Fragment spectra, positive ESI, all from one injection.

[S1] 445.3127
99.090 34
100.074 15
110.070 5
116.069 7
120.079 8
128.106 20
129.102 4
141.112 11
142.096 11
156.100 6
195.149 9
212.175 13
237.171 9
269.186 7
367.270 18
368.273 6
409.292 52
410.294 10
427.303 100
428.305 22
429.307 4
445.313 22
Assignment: Ion formula C20H41N6O5+; adduct and structure open. This ion alone may not settle the call. Retention time: 285 s.
Annotated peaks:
  445.313 precursor
  427.303 C20H39N6O4+ (H2O lost)
  409.292 C20H37N6O3+ (2 H2O lost)
  367.270 C19H35N4O3+ (CH6N2O2 lost)
  237.171 C12H21N4O+
  212.175 C11H22N3O+
  195.149 C11H19N2O+
  156.100 C8H14NO2+
  142.096 C6H12N3O+
  141.112 C6H13N4+
  129.102 C6H13N2O+
  128.106 C7H14NO+
  120.079 C8H10N+
  116.069 C5H10NO2+
  110.070 C5H8N3+
  100.074 C5H10NO+
  99.090 C5H11N2+

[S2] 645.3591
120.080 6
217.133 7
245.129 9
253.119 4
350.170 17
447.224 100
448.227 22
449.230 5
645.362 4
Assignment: C32H49N6O8+; most likely C32H48N6O8 as [M+H]+. No structure assigned. Likely class: Polypeptides. Retention time: 289 s.
Candidates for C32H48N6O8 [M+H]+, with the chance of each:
  CC(C)C(N)C(=O)NC(C(=O)N1CCCC1C(=O)N1CCCC1C(=O)NC(Cc1ccccc1)C(=O)NC(CO)C(=O)O)C(C)C (in silico): 9%
  CCC(N)C(=O)NC(C(=O)N1CCCC1C(=O)N1CCCC1C(=O)NC(Cc1ccccc1)C(=O)NC(CO)C(=O)O)C(C)CC (in silico): 5%
  something else: 86%
Annotated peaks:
  645.362 precursor
  447.224 C22H31N4O6+ (C10H18N2O2 lost)
  217.133 C13H17N2O+
  120.080 C8H10N+

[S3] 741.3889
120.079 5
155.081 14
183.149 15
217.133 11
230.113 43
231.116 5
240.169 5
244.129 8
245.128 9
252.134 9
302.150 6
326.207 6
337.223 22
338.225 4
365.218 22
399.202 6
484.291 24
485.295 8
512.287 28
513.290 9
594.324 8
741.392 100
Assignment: C36H53N8O9+; most likely C36H52N8O9 as [M+H]+. No structure assigned. Retention time: 297 s.
Candidates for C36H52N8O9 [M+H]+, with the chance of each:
  CCC(C)C(NC(=O)C1CCCN1C(=O)CNC(=O)C1CCCN1C(=O)C(N)Cc1ccccc1)C(=O)N1CCCC1C(=O)NC(CC(N)=O)C(=O)O: 48%
  something else: 52%
Annotated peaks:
  741.392 precursor
  240.169 C12H22N3O2+
  217.133 C13H17N2O+
  183.149 C10H19N2O+
  155.081 C7H11N2O2+
  120.079 C8H10N+

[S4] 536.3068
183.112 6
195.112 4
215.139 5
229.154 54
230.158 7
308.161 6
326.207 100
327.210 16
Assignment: C26H42N5O7+; most likely C26H41N5O7 as [M+H]+. No structure assigned. Likely class: Polypeptides. Retention time: 348 s.
Candidates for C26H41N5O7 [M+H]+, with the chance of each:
  CCC(C)C(NC(=O)C1CCCN1C(=O)C1CCCN1C(=O)C(NC(=O)C1CCC(=O)N1)C(C)C)C(=O)O (in silico): 10%
  CC(C)CC(NC(=O)C1CCCN1C(=O)C1CCCN1C(=O)C(NC(=O)C1CCC(=O)N1)C(C)C)C(=O)O (in silico): 6%
  something else: 84%
Annotated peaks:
  308.161 C15H22N3O4+
  195.112 C10H15N2O2+
  183.112 C9H15N2O2+

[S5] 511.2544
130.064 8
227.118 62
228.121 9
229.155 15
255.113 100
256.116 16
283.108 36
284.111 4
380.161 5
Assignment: C27H35N4O6+; most likely C27H34N4O6 as [M+H]+. No structure assigned. Retention time: 388 s.
Annotated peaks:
  283.108 C16H15N2O3+
  227.118 C14H15N2O+
  130.064 C9H8N+

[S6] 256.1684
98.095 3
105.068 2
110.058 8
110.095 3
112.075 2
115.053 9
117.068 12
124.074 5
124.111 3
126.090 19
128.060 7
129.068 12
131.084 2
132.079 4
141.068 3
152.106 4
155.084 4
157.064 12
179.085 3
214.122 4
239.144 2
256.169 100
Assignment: Ion formula C17H22NO+; adduct and structure open. Retention time: 439 s.
Annotated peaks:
  256.169 precursor
  214.122 C14H16NO+ (C3H6 lost)
  179.085 C14H11+ (C3H11NO lost)
  157.064 C11H9O+ (C6H13N lost)
  155.084 C12H11+ (C5H11NO lost)
  152.106 C9H14NO+ (C8H8 lost)
  141.068 C11H9+ (C6H13NO lost)
  132.079 C9H10N+ (C8H12O lost)
  131.084 C10H11+ (C7H11NO lost)
  129.068 C10H9+ (C7H13NO lost)
  126.090 C7H12NO+ (C10H10 lost)
  124.111 C8H14N+ (C9H8O lost)
  124.074 C7H10NO+ (C10H12 lost)
  117.068 C9H9+ (C8H13NO lost)
  115.053 C9H7+ (C8H15NO lost)
  112.075 C6H10NO+ (C11H12 lost)
  110.095 C7H12N+ (C10H10O lost)
  110.058 C6H8NO+ (C11H14 lost)
  105.068 C8H9+ (C9H13NO lost)
  98.095 C6H12N+ (C11H10O lost)

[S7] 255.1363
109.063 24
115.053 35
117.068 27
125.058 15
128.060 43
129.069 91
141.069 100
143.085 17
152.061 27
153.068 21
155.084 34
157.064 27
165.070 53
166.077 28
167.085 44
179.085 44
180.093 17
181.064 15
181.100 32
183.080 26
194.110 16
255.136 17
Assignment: Ion formula C17H19O2+; adduct and structure open. Retention time: 443 s.
Annotated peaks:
  255.136 precursor
  183.080 C13H11O+ (C4H8O lost)
  181.100 C14H13+ (C3H6O2 lost)
  181.064 C13H9O+ (C4H10O lost)
  179.085 C14H11+ (C3H8O2 lost)
  167.085 C13H11+ (C4H8O2 lost)
  165.070 C13H9+ (C4H10O2 lost)
  157.064 C11H9O+ (C6H10O lost)
  155.084 C12H11+ (C5H8O2 lost)
  153.068 C12H9+ (C5H10O2 lost)
  143.085 C11H11+ (C6H8O2 lost)
  141.069 C11H9+ (C6H10O2 lost)
  129.069 C10H9+ (C7H10O2 lost)
  125.058 C7H9O2+ (C10H10 lost)
  117.068 C9H9+ (C8H10O2 lost)
  115.053 C9H7+ (C8H12O2 lost)
  109.063 C7H9O+ (C10H10O lost)

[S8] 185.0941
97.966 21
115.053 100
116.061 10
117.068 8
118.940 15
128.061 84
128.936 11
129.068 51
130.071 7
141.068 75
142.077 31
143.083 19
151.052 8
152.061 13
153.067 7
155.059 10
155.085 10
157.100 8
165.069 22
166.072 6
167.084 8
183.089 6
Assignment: Ion formula probably C13H13O+. Retention time: 443 s.
Annotated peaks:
  167.084 C13H11+ (H2O lost)
  157.100 C12H13+ (CO lost)
  155.085 C12H11+ (CH2O lost)
  153.067 C12H9+ (CH4O lost)
  151.052 C12H7+ (CH6O lost)
  143.083 C11H11+ (C2H2O lost)
  141.068 C11H9+ (C2H4O lost)
  129.068 C10H9+ (C3H4O lost)
  117.068 C9H9+ (C4H4O lost)
  115.053 C9H7+ (C4H6O lost)

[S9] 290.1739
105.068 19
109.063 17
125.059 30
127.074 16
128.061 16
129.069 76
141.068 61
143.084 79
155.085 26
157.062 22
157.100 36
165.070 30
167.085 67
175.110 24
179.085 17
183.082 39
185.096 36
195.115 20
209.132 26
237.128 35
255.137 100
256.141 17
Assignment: C17H24NO3+; most likely C17H20O3 as [M+NH4]+. No structure assigned. Retention time: 444 s.
Annotated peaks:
  255.137 C17H19O2+ (H2O + NH3 lost)
  209.132 C16H17+ (CH7NO3 lost)
  195.115 C15H15+ (C2H9NO3 lost)
  185.096 C13H13O+ (C4H11NO2 lost)
  179.085 C14H11+ (C3H13NO3 lost)
  175.110 C12H15O+ (C5H9NO2 lost)
  157.100 C12H13+ (C5H11NO3 lost)
  157.062 C11H9O+ (C6H15NO2 lost)
  155.085 C12H11+ (C5H13NO3 lost)
  143.084 C11H11+ (C6H13NO3 lost)
  141.068 C11H9+ (C6H15NO3 lost)
  129.069 C10H9+ (C7H15NO3 lost)
  127.074 C7H11O2+ (C10H13NO lost)
  125.059 C7H9O2+ (C10H15NO lost)
  109.063 C7H9O+ (C10H15NO2 lost)
  105.068 C8H9+ (C9H15NO3 lost)

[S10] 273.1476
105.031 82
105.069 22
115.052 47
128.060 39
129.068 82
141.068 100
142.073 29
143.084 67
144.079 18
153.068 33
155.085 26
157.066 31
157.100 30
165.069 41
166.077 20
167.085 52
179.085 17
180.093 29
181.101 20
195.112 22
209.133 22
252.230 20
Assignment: Ion formula C17H21O3+; adduct and structure open. Retention time: 444 s.
Annotated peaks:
  181.101 C14H13+ (C3H8O3 lost)
  179.085 C14H11+ (C3H10O3 lost)
  167.085 C13H11+ (C4H10O3 lost)
  157.100 C12H13+ (C5H8O3 lost)
  155.085 C12H11+ (C5H10O3 lost)
  153.068 C12H9+ (C5H12O3 lost)
  143.084 C11H11+ (C6H10O3 lost)
  141.068 C11H9+ (C6H12O3 lost)
  129.068 C10H9+ (C7H12O3 lost)
  115.052 C9H7+ (C8H14O3 lost)
  105.069 C8H9+ (C9H12O3 lost)
  105.031 C7H5O+ (C10H16O2 lost)

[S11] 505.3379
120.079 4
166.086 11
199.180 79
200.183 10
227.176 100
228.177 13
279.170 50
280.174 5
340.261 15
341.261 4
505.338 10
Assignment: C27H45N4O5+; most likely C27H44N4O5 as [M+H]+. No structure assigned. Retention time: 450 s.
Annotated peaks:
  505.338 precursor
  340.261 C23H34NO+ (C4H11N3O4 lost)
  279.170 C15H23N2O3+
  199.180 C11H23N2O+
  166.086 C9H12NO2+
  120.079 C8H10N+

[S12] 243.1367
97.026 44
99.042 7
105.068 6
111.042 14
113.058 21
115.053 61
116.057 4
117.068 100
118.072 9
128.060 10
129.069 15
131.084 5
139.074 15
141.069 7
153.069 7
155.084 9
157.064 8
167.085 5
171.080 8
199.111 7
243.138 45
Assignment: Ion formula C16H19O2+; adduct and structure open. Retention time: 453 s.
Annotated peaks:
  243.138 precursor
  199.111 C14H15O+ (C2H4O lost)
  171.080 C12H11O+ (C4H8O lost)
  167.085 C13H11+ (C3H8O2 lost)
  157.064 C11H9O+ (C5H10O lost)
  155.084 C12H11+ (C4H8O2 lost)
  153.069 C12H9+ (C4H10O2 lost)
  141.069 C11H9+ (C5H10O2 lost)
  139.074 C8H11O2+ (C8H8 lost)
  131.084 C10H11+ (C6H8O2 lost)
  129.069 C10H9+ (C6H10O2 lost)
  117.068 C9H9+ (C7H10O2 lost)
  115.053 C9H7+ (C7H12O2 lost)
  113.058 C6H9O2+ (C10H10 lost)
  111.042 C6H7O2+ (C10H12 lost)
  105.068 C8H9+ (C8H10O2 lost)
  99.042 C5H7O2+ (C11H12 lost)
  97.026 C5H5O2+ (C11H14 lost)

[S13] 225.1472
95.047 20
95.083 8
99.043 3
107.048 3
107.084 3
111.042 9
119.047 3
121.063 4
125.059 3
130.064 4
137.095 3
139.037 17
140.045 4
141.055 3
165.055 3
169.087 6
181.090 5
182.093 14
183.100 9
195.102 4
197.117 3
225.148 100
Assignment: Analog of Photopyrone A (CCCCCCc1c(O)cc(CC(C)C)oc1=O); mass difference -28.0313, -C2H4. (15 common, 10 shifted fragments) Likely C13H20O3, observed as [M+H]+. The scaffold is a hypothesis. Retention time: 462 s.
Annotated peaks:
  225.148 precursor
  197.117 C11H17O3+ (C2H4 lost)
  195.102 C11H15O3+ (C2H6 lost)
  183.100 C10H15O3+ (C3H6 lost)
  141.055 C7H9O3+ (C6H12 lost)
  139.037 C7H7O3+ (C6H14 lost)
  125.059 C7H9O2+ (C6H12O lost)
  111.042 C6H7O2+ (C7H14O lost)
  107.084 C8H11+ (C5H10O3 lost)
  107.048 C7H7O+ (C6H14O2 lost)
  99.043 C5H7O2+ (C8H14O lost)
  95.083 C7H11+ (C6H10O3 lost)
  95.047 C6H7O+ (C7H14O2 lost)

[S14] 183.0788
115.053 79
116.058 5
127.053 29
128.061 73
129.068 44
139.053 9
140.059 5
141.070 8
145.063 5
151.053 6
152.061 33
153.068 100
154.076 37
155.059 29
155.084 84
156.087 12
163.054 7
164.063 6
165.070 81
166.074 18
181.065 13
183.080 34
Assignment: Ion formula C13H11O+; adduct and structure open. Retention time: 487 s.
Annotated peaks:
  183.080 precursor
  165.070 C13H9+ (H2O lost)
  155.084 C12H11+ (CO lost)
  153.068 C12H9+ (CH2O lost)
  151.053 C12H7+ (CH4O lost)
  145.063 C10H9O+ (C3H2 lost)
  141.070 C11H9+ (C2H2O lost)
  139.053 C11H7+ (C2H4O lost)
  129.068 C10H9+ (C3H2O lost)
  127.053 C10H7+ (C3H4O lost)
  115.053 C9H7+ (C4H4O lost)

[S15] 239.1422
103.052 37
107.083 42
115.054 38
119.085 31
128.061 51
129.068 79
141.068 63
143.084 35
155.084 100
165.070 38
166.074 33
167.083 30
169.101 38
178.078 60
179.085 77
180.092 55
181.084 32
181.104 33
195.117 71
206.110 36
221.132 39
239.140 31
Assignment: Ion formula probably C17H19O+. Retention time: 496 s.
Annotated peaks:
  239.140 precursor
  221.132 C17H17+ (H2O lost)
  179.085 C14H11+ (C3H8O lost)
  169.101 C13H13+ (C4H6O lost)
  167.083 C13H11+ (C4H8O lost)
  155.084 C12H11+ (C5H8O lost)
  143.084 C11H11+ (C6H8O lost)
  141.068 C11H9+ (C6H10O lost)
  129.068 C10H9+ (C7H10O lost)
  119.085 C9H11+ (C8H8O lost)
  115.054 C9H7+ (C8H12O lost)
  107.083 C8H11+ (C9H8O lost)
  103.052 C8H7+ (C9H12O lost)

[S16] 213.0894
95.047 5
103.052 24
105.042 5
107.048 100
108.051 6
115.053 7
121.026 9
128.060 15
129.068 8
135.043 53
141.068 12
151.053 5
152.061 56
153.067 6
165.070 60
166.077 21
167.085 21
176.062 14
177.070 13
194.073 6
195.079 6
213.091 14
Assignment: Ion formula C14H13O2+; adduct and structure open. Retention time: 515 s.
Annotated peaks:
  213.091 precursor
  195.079 C14H11O+ (H2O lost)
  177.070 C14H9+ (2 H2O lost)
  167.085 C13H11+ (CH2O2 lost)
  165.070 C13H9+ (CH4O2 lost)
  151.053 C12H7+ (C2H6O2 lost)
  141.068 C11H9+ (C3H4O2 lost)
  135.043 C8H7O2+ (C6H6 lost)
  129.068 C10H9+ (C4H4O2 lost)
  121.026 C7H5O2+ (C7H8 lost)
  115.053 C9H7+ (C5H6O2 lost)
  107.048 C7H7O+ (C7H6O lost)
  103.052 C8H7+ (C6H6O2 lost)
  95.047 C6H7O+ (C8H6O lost)

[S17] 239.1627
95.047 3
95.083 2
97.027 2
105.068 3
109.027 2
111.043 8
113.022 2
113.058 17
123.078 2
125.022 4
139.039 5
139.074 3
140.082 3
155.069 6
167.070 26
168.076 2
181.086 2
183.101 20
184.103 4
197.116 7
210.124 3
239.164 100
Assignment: Level 3: related to the [M+H]+ ion of Photopyrone A, CCCCCCc1c(O)cc(CC(C)C)oc1=O, with -CH2 (-14.0157 Da). (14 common, 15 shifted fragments) Ion C14H23O3+, neutral C14H22O3. The link is tentative. Retention time: 515 s.
Annotated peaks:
  239.164 precursor
  197.116 C11H17O3+ (C3H6 lost)
  183.101 C10H15O3+ (C4H8 lost)
  181.086 C10H13O3+ (C4H10 lost)
  167.070 C9H11O3+ (C5H12 lost)
  155.069 C8H11O3+ (C6H12 lost)
  139.074 C8H11O2+ (C6H12O lost)
  139.039 C7H7O3+ (C7H16 lost)
  125.022 C6H5O3+ (C8H18 lost)
  113.058 C6H9O2+ (C8H14O lost)
  113.022 C5H5O3+ (C9H18 lost)
  111.043 C6H7O2+ (C8H16O lost)
  109.027 C6H5O2+ (C8H18O lost)
  105.068 C8H9+ (C6H14O3 lost)
  97.027 C5H5O2+ (C9H18O lost)
  95.083 C7H11+ (C7H12O3 lost)
  95.047 C6H7O+ (C8H16O2 lost)

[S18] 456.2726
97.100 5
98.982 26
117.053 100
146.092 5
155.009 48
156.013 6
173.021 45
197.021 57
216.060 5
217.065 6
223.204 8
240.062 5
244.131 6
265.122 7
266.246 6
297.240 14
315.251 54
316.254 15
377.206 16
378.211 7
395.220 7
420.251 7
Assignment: Ion formula C20H43NO8P+; adduct and structure open. Likely class: Glycerophospholipids. Retention time: 523 s.
Annotated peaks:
  420.251 C20H39NO6P+ (2 H2O lost)
  377.206 C18H34O6P+ (C2H9NO2 lost)
  315.251 C18H35O4+ (C2H8NO4P lost)
  297.240 C18H33O3+ (C2H10NO5P lost)
  266.246 C17H32NO+ (C3H11O7P lost)
  223.204 C15H27O+
  216.060 C5H15NO6P+
  155.009 C3H8O5P+
  117.053 C5H9O3+
  98.982 H4O4P+
  97.100 C7H13+

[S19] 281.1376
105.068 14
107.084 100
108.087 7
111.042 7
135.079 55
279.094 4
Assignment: Ion formula C15H21O5+; adduct and structure open. Retention time: 531 s.
Candidates, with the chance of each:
  C=CC1=CC=C(C2OCC3OC(O)CC(O)C3O2)CC1 as [M+H]+: 6%
  Cc1ccc(C2OC(CO)C(O)C(C(O)CO)O2)cc1C as [M+H-H2O]+: 4%
  something else: 90%
Annotated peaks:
  135.079 C9H11O+ (C6H10O4 lost)
  111.042 C6H7O2+ (C9H14O3 lost)
  107.084 C8H11+ (C7H10O5 lost)
  105.068 C8H9+ (C7H12O5 lost)

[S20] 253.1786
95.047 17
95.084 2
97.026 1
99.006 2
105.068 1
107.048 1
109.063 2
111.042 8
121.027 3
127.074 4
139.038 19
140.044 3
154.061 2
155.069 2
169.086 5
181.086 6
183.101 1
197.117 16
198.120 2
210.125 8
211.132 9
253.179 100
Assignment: Ion formula C15H25O3+; adduct and structure open. Likely class: Pyrans. Retention time: 538 s.
Annotated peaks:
  253.179 precursor
  211.132 C12H19O3+ (C3H6 lost)
  197.117 C11H17O3+ (C4H8 lost)
  183.101 C10H15O3+ (C5H10 lost)
  181.086 C10H13O3+ (C5H12 lost)
  169.086 C9H13O3+ (C6H12 lost)
  155.069 C8H11O3+ (C7H14 lost)
  139.038 C7H7O3+ (C8H18 lost)
  127.074 C7H11O2+ (C8H14O lost)
  121.027 C7H5O2+ (C8H20O lost)
  111.042 C6H7O2+ (C9H18O lost)
  109.063 C7H9O+ (C8H16O2 lost)
  107.048 C7H7O+ (C8H18O2 lost)
  105.068 C8H9+ (C7H16O3 lost)
  99.006 C4H3O3+ (C11H22 lost)
  97.026 C5H5O2+ (C10H20O lost)
  95.084 C7H11+ (C8H14O3 lost)
  95.047 C6H7O+ (C9H18O2 lost)

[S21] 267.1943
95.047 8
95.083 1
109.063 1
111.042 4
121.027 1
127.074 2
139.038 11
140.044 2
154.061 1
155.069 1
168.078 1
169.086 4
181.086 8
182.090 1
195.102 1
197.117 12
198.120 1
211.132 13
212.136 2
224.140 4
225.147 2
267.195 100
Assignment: Ion formula C16H27O3+; adduct and structure open. Likely class: Pyrans. Retention time: 566 s.
Annotated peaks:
  267.195 precursor
  225.147 C13H21O3+ (C3H6 lost)
  211.132 C12H19O3+ (C4H8 lost)
  197.117 C11H17O3+ (C5H10 lost)
  195.102 C11H15O3+ (C5H12 lost)
  181.086 C10H13O3+ (C6H14 lost)
  169.086 C9H13O3+ (C7H14 lost)
  155.069 C8H11O3+ (C8H16 lost)
  139.038 C7H7O3+ (C9H20 lost)
  127.074 C7H11O2+ (C9H16O lost)
  121.027 C7H5O2+ (C9H22O lost)
  111.042 C6H7O2+ (C10H20O lost)
  109.063 C7H9O+ (C9H18O2 lost)
  95.083 C7H11+ (C9H16O3 lost)
  95.047 C6H7O+ (C10H20O2 lost)

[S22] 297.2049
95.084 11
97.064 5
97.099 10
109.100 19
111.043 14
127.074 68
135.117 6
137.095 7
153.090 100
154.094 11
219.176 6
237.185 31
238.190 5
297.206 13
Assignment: Ion formula C17H29O4+; adduct and structure open. Retention time: 676 s.
Annotated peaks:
  297.206 precursor
  237.185 C15H25O2+ (C2H4O2 lost)
  153.090 C9H13O2+ (C8H16O2 lost)
  137.095 C9H13O+ (C8H16O3 lost)
  127.074 C7H11O2+ (C10H18O2 lost)
  111.043 C6H7O2+ (C11H22O2 lost)
  109.100 C8H13+ (C9H16O4 lost)
  97.099 C7H13+
  97.064 C6H9O+
  95.084 C7H11+

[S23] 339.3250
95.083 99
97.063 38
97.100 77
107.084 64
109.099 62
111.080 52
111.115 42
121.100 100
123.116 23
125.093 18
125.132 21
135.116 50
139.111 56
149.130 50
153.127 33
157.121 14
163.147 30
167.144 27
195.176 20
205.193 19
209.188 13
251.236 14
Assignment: Ion formula C22H43O2+; adduct and structure open. Retention time: 780 s.
Annotated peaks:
  251.236 C17H31O+ (C5H12O lost)
  209.188 C14H25O+ (C8H18O lost)
  163.147 C12H19+ (C10H24O2 lost)
  157.121 C9H17O2+ (C13H26 lost)
  153.127 C10H17O+ (C12H26O lost)
  149.130 C11H17+ (C11H26O2 lost)
  139.111 C9H15O+
  135.116 C10H15+
  125.132 C9H17+
  123.116 C9H15+
  121.100 C9H13+
  111.115 C8H15+
  111.080 C7H11O+
  109.099 C8H13+
  107.084 C8H11+
  97.100 C7H13+
  97.063 C6H9O+
  95.083 C7H11+

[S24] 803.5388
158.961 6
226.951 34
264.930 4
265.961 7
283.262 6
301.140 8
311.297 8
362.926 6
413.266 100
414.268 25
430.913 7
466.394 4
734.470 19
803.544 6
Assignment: Ion formula C48H76NaO8+; adduct and structure open. Likely class: Steroids and steroid derivatives. Retention time: 855 s.
Annotated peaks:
  803.544 precursor
  283.262 C18H35O2+

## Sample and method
Species: Photorhabdus
Acquired on: impact
Preparation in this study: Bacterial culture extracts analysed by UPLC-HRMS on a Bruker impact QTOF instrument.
Study: Xenorhabdus Photorhabdus GoetheUni
